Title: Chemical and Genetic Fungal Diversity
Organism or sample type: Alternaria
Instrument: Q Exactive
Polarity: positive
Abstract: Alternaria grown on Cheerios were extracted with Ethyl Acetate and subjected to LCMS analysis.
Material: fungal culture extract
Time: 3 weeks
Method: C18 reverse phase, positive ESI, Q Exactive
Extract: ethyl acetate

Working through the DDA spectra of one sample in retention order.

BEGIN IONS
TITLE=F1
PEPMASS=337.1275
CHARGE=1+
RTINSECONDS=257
127.039 100 C6H7O3+
139.039 23 C7H7O3+ (loss of C10H14O4)
139.075 39 C8H11O2+ (loss of C9H10O5)
151.039 11 C8H7O3+ (loss of C9H14O4)
181.050 16 C9H9O4+ (loss of C8H12O3)
181.085 72 C10H13O3+ (loss of C7H8O4)
193.085 8 C11H13O3+ (loss of C6H8O4)
199.096 9 C10H15O4+ (loss of C7H6O3)
240.966 9
319.117 18 C17H19O6+ (loss of H2O)
END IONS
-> C17H21O7+; most likely C17H20O7 as [M+H]+. No structure assigned. (p = 0.81)

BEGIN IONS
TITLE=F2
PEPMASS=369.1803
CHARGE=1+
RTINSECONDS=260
107.049 5 C7H7O+
121.065 100 C8H9O+
135.044 6 C8H7O2+
135.080 6 C9H11O+
150.091 13 C9H12NO+
161.059 5 C10H9O2+
163.075 10 C10H11O2+
164.107 35 C10H14NO+
341.185 8 C20H25N2O3+ (loss of CO)
369.178 33 precursor
END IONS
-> C21H25N2O4+; most likely C21H24N2O4 as [M+H]+. No structure assigned. (p = 0.96).
Ranked candidates for C21H24N2O4 [M+H]+: COc1ccc(CC2NC(=O)C(Cc3ccc(OC)cc3)N(C)C2=O)cc1 (in silico) (0.16); COc1ccc(CC2C(=O)N(C)C(Cc3ccc(O)cc3)C(=O)N2C)cc1 (in silico) (0.04); not listed (0.80)

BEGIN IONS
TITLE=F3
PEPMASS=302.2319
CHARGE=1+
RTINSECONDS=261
85.065 22 C5H9O+
115.075 32 C6H11O2+ (loss of C10H21NO2)
231.065 52
238.216 100 C15H28NO+ (loss of CH2O2 + H2O)
243.064 50
256.227 79 C15H30NO2+ (loss of CH2O2)
261.075 20
272.061 24
284.222 26 C16H30NO3+ (loss of H2O)
302.232 73 precursor
END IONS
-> C16H32NO4+; most likely C16H31NO4 as [M+H]+. No structure assigned. (p = 0.98)

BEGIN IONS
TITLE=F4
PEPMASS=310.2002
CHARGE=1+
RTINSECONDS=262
81.070 30 C6H9+
109.065 17 C7H9O+
137.059 17 C8H9O2+ (loss of C9H19NO2)
147.116 17 C11H15+ (loss of C6H13NO4)
154.049 52 C7H8NO3+ (loss of C10H20O)
161.132 15 C12H17+ (loss of C5H11NO4)
165.091 17 C10H13O2+ (loss of C7H15NO2)
230.982 17
275.200 23
292.190 100 C17H26NO3+ (loss of H2O)
END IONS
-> The ion is C17H28NO4+. (p = 0.98)

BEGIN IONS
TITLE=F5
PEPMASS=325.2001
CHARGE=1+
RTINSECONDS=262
109.065 55 C7H9O+
133.101 38 C10H13+ (loss of C8H16O5)
135.117 44 C10H15+ (loss of C8H14O5)
137.059 100 C8H9O2+ (loss of C10H20O3)
151.111 17 C10H15O+ (loss of C8H14O4)
161.096 18 C11H13O+ (loss of C7H16O4)
173.059 30 C11H9O2+ (loss of C7H20O3)
271.169 28 C18H23O2+ (loss of 3 H2O)
289.179 37 C18H25O3+ (loss of 2 H2O)
307.190 26 C18H27O4+ (loss of H2O)
END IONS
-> C18H29O5+; most likely C18H28O5 as [M+H]+. No structure assigned. (p = 0.80)

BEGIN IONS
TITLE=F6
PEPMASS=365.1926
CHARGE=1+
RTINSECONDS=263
123.080 2 C8H11O+
135.044 1
347.059 2
347.182 36 C18H28NaO5+ (loss of H2O)
348.185 4
365.192 100 precursor
END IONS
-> C18H30NaO6+; most likely C18H30O6 as [M+Na]+. No structure assigned. (p = 0.99).
Ranked candidates for C18H30O6 [M+Na]+: 2,3-Dinor-6-keto-prostaglandin F1 a, CCCCCC(O)C=CC1C(O)CC(O)C1CC(=O)CCC(=O)O (0.08); 2,3-Dinor-TXB2 (LMFA03030003), CCCCCC(O)C=CC1OC(O)CC(O)C1CC=CCC(=O)O (0.05); not listed (0.87)

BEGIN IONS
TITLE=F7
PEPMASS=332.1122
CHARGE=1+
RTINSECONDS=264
81.070 53 C6H9+
93.070 56 C7H9+
95.049 61 C6H7O+
95.085 85 C7H11+
97.065 53 C6H9O+
139.075 78 C8H11O2+ (loss of C9H7NO4)
148.039 72 C8H6NO2+ (loss of C9H12O4)
218.081 100 C12H12NO3+ (loss of C5H6O3)
289.049 85
305.080 77
END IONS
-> The ion is C17H18NO6+. (p = 0.93)

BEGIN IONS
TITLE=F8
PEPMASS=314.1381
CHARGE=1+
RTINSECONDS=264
120.081 100 C8H10N+ (loss of C10H10O4)
121.065 4
121.084 4
166.086 24 C9H12NO2+ (loss of C9H8O2)
268.133 17 C17H18NO2+ (loss of CH2O2)
END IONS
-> C18H20NO4+; most likely C18H19NO4 as [M+H]+. No structure assigned. Class: Carboxylic acids and derivatives. (p = 0.97).
Ranked candidates for C18H19NO4 [M+H]+: O=C(NC(Cc1ccccc1)C(=O)O)C(O)Cc1ccccc1 (in silico) (0.14); O=C(O)C(Cc1ccccc1)NC1OC(=O)C2C3C=CC(C3)C12 (0.05); not listed (0.81)

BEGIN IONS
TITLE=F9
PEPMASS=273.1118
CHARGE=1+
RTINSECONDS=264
79.054 14 C6H7+ (loss of C10H10O4)
81.070 100 C6H9+ (loss of C10H8O4)
105.070 18 C8H9+ (loss of C8H8O4)
177.054 73 C10H9O3+ (loss of C6H8O)
189.054 42 C11H9O3+ (loss of C5H8O)
193.049 96 C10H9O4+ (loss of C6H8)
205.049 66 C11H9O4+ (loss of C5H8)
227.106 15 C15H15O2+ (loss of CH2O2)
245.117 31 C15H17O3+ (loss of CO)
273.111 56 precursor
END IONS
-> The ion is C16H17O4+. (p = 1.00)

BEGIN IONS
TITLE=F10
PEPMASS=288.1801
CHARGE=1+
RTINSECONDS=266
67.054 9 C5H7+
79.054 12 C6H7+
81.070 23 C6H9+
93.070 19 C7H9+ (loss of C7H17NO5)
105.070 9 C8H9+ (loss of C6H17NO5)
107.085 77 C8H11+ (loss of C6H15NO5)
121.101 45
131.085 52 C10H11+ (loss of C4H15NO5)
149.096 100 C10H13O+ (loss of C4H13NO4)
167.106 18 C10H15O2+ (loss of C4H11NO3)
END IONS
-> C14H26NO5+; most likely C14H22O5 as [M+NH4]+. No structure assigned. (p = 0.85)

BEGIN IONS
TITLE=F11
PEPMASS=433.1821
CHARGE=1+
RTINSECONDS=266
151.038 2 C8H7O3+
207.099 50 C10H16NaO3+
208.102 3
217.047 6 C10H10NaO4+
221.078 2
249.073 35 C11H14NaO5+ (loss of C10H16O3)
250.076 3
401.156 4 C20H26NaO7+ (loss of CH4O)
433.182 100 precursor
END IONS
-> C21H30NaO8+; most likely C21H30O8 as [M+Na]+. No structure assigned. Class: Prenol lipids. (p = 0.98).
Ranked candidates for C21H30O8 [M+Na]+: C=CC(C)(O)CCC=C(C)C(=O)OC1CC2C(C(=O)OC)=COC(O)C2C1(C)O (in silico) (0.08); C=CC(C)(O)CCC=C(C)C(=O)OC1CC2C(C(=O)OC)=COC(O)C2C1CO (in silico) (0.03); not listed (0.89)

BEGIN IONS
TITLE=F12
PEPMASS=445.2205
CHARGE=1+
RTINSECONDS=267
93.070 74 C7H9+
95.085 57 C7H11+
107.049 70 C7H7O+
107.085 35 C8H11+
121.065 100 C8H9O+
123.080 52 C8H11O+
147.080 53 C10H11O+
175.111 47 C12H15O+
217.122 35 C14H17O2+
218.078 38
END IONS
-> The ion is C25H33O7+. (p = 1.00)

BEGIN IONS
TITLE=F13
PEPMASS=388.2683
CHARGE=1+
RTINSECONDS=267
95.085 10 C7H11+
121.101 8
264.232 60 C17H30NO+ (loss of C3H8O5)
266.247 8 C17H32NO+ (loss of C3H6O5)
282.242 69 C17H32NO2+ (loss of C3H6O4)
283.245 8
310.237 22 C18H32NO3+ (loss of C2H6O3)
328.247 100 C18H34NO4+ (loss of C2H4O2)
329.251 12
388.267 43 precursor
END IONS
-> C20H38NO6+; most likely C20H37NO6 as [M+H]+. No structure assigned. (p = 0.97)

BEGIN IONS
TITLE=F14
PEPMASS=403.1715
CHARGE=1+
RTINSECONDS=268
206.088 2
207.099 32 C10H16NaO3+ (loss of C10H12O4)
208.102 2
219.062 23 C10H12NaO4+ (loss of C10H16O3)
220.066 2
235.060 4 C12H11O5+ (loss of C8H17NaO2)
237.073 7 C10H14NaO5+ (loss of C10H14O2)
280.263 2
326.268 3
403.171 100 precursor
END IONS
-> The ion is C20H28NaO7+. (p = 0.93)

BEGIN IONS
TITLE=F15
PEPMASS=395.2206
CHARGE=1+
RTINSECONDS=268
93.070 69 C7H9+
95.085 46 C7H11+
119.085 39 C9H11+
135.080 40 C9H11O+
175.111 49 C12H15O+
235.147 40 C18H19+ (loss of C7H12O4)
243.137 55 C16H19O2+ (loss of C9H12O2)
291.173 47 C21H23O+ (loss of C4H8O3)
377.210 41 C25H29O3+ (loss of H2O)
395.220 100 precursor
END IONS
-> The ion is C25H31O4+. (p = 1.00)

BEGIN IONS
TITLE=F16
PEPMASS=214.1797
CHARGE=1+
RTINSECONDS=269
67.054 19 C5H7+ (loss of C7H17NO2)
69.070 18 C5H9+ (loss of C7H15NO2)
81.070 46 C6H9+ (loss of C6H15NO2)
83.085 21 C6H11+ (loss of C6H13NO2)
85.065 21 C5H9O+ (loss of C7H15NO)
95.085 100 C7H11+ (loss of C5H13NO2)
109.101 23 C8H13+ (loss of C4H11NO2)
161.132 53 C12H17+ (loss of 2 H2O + NH3)
172.097 61
179.143 31 C12H19O+ (loss of H2O + NH3)
END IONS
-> The ion is C12H24NO2+. (p = 0.99)

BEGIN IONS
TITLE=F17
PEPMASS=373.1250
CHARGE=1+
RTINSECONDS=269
178.050 4
313.104 80 C16H18NaO5+ (loss of C2H4O2)
314.107 9
354.132 3
373.125 100 precursor
END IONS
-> C18H22NaO7+; most likely C18H22O7 as [M+Na]+. No structure assigned. (p = 1.00).
Ranked candidates for C18H22O7 [M+Na]+: Alterchromanone A, CC(=O)OC(C)CCCC1CC(=O)c2c(CC(=O)O)cc(O)cc2O1 (0.09); CC(=O)OC1CCCC(C)OC(=O)Cc2cc(O)cc(O)c2C(=O)C1 (in silico) (0.04); not listed (0.87)

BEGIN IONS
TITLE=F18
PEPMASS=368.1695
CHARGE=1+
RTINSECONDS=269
81.070 19 C6H9+
95.085 38 C7H11+
123.080 52 C8H11O+
167.034 15 C8H7O4+
169.049 15 C8H9O4+ (loss of C10H17NO3)
193.049 20 C10H9O4+ (loss of C8H17NO3)
195.028 24 C9H7O5+ (loss of C9H19NO2)
273.111 15 C16H17O4+ (loss of C2H9NO3)
291.122 100 C16H19O5+ (loss of C2H7NO2)
292.125 12
END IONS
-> C18H26NO7+; most likely C18H22O7 as [M+NH4]+. No structure assigned. (p = 0.97).
Ranked candidates for C18H22O7 [M+NH4]+: CC(=O)OC1CCCC(C)OC(=O)Cc2cc(O)cc(O)c2C(=O)C1 (in silico) (0.15); Alterchromanone A, CC(=O)OC(C)CCCC1CC(=O)c2c(CC(=O)O)cc(O)cc2O1 (0.06); not listed (0.79)

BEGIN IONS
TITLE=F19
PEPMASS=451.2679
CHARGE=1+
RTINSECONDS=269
81.070 78 C6H9+
93.070 100 C7H9+
95.085 82 C7H11+
105.070 64 C8H9+
107.085 79 C8H11+
119.085 63 C9H11+
161.132 70 C12H17+
415.247 92 C25H35O5+ (loss of 2 H2O)
433.259 69 C25H37O6+ (loss of H2O)
451.268 68 precursor
END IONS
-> C25H39O7+; most likely C25H38O7 as [M+H]+. No structure assigned. (p = 0.75)

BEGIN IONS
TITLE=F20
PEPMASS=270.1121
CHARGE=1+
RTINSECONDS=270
79.054 19 C6H7+ (loss of C10H9NO3)
81.070 11 C6H9+ (loss of C10H7NO3)
105.070 23 C8H9+ (loss of C8H7NO3)
107.049 75 C7H7O+ (loss of C9H9NO2)
123.080 31 C8H11O+ (loss of C8H5NO2)
133.065 15 C9H9O+ (loss of C7H7NO2)
147.080 61 C10H11O+ (loss of C6H5NO2)
161.059 34 C10H9O2+ (loss of C6H7NO)
165.091 11 C10H13O2+ (loss of C6H3NO)
270.112 100 precursor
END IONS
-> Ion formula probably C16H16NO3+. (p = 0.89)
